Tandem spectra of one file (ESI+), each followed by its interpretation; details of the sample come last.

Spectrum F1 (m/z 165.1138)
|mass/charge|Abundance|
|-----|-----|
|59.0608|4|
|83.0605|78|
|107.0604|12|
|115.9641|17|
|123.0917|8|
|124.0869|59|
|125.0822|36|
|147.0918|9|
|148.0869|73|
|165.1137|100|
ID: Ion formula C8H13N4+; adduct and structure open. (p = 1.00). Observed at 4.7 min.
Peak assignments: 59.0608 C2H7N2+ | 83.0605 C4H7N2+ | 107.0604 C6H7N2+ | 123.0917 C7H11N2+ | 124.0869 C6H10N3+ | 125.0822 C5H9N4+ | 148.0869 C8H10N3+ | 165.1137 C8H13N4+ (precursor)

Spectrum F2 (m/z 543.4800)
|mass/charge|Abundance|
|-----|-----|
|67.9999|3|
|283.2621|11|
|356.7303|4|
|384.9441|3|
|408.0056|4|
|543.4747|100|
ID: Not annotated. Observed at 5.1 min.

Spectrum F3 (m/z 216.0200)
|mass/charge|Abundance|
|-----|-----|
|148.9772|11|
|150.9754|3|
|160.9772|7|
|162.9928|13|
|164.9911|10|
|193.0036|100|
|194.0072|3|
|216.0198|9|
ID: No confident match or formula. Observed at 5.8 min.

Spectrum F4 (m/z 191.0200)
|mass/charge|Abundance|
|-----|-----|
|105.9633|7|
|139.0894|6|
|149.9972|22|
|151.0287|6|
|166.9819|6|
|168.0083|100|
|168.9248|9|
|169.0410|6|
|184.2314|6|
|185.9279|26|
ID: No confident match or formula. Observed at 9.2 min.

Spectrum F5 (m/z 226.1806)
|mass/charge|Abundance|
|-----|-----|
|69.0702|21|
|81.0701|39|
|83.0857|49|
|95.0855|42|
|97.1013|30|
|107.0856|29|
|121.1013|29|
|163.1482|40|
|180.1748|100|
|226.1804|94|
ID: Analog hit: FA 13:1;O2 | [M+H-H2O]+ | delta -0.9840 | +HN -O. (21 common, 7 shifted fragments) Ion formula C13H24NO2+. Suggests O replaced by NH (such as acid to amide). Treat the relationship as a lead only. Observed at 10.2 min.
Peak assignments: 69.0702 C5H9+ | 81.0701 C6H9+ | 83.0857 C6H11+ | 95.0855 C7H11+ | 97.1013 C7H13+ | 107.0856 C8H11+ | 121.1013 C9H13+ | 163.1482 C12H19+ | 180.1748 C12H22N+ | 226.1804 C13H24NO2+ (precursor)

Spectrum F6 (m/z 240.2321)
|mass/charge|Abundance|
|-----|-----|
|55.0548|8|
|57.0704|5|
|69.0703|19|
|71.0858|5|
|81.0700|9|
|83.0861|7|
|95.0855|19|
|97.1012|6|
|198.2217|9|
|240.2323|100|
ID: Ion formula C15H30NO+; adduct and structure open. (p = 0.98). Observed at 10.3 min.
Peak assignments: 55.0548 C4H7+ | 57.0704 C4H9+ | 69.0703 C5H9+ | 71.0858 C5H11+ | 81.0700 C6H9+ | 83.0861 C6H11+ | 95.0855 C7H11+ | 97.1012 C7H13+ | 198.2217 C13H28N+ | 240.2323 C15H30NO+ (precursor)

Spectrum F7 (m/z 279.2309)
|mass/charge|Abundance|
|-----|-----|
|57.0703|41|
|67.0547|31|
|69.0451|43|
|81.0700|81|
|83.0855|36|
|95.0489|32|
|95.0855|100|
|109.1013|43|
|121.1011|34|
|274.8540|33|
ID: Ion formula C18H31O2+; adduct and structure open. (p = 0.94). Observed at 10.4 min.
Peak assignments: 57.0703 C4H9+ | 67.0547 C5H7+ | 81.0700 C6H9+ | 83.0855 C6H11+ | 95.0489 C6H7O+ | 95.0855 C7H11+ | 109.1013 C8H13+ | 121.1011 C9H13+

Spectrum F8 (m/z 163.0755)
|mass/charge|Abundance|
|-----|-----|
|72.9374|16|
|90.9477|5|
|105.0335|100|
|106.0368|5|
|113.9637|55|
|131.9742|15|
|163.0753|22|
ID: Ion formula C10H11O2+; adduct and structure open. (p = 0.92). Observed at 10.6 min.
Candidates, with the chance of each: 0.30 Benzoylacetone, CC(=O)CC(=O)c1ccccc1 as [M+H]+ | 0.06 Allyl benzoate, C=CCOC(=O)c1ccccc1 as [M+H]+ | 0.05 2-hydroxypropyl benzoate, CC(O)COC(=O)c1ccccc1 as [M+H-H2O]+ | 0.03 3-hydroxypropyl benzoate, O=C(OCCCO)c1ccccc1 as [M+H-H2O]+ | 0.56 none of these
Peak assignments: 105.0335 C7H5O+ | 163.0753 C10H11O2+ (precursor)

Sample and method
Acquired on: Q Exactive
Run type: blank
Dataset: ABX 3D Mouse Plates 22-28
Tags: 3DMouse
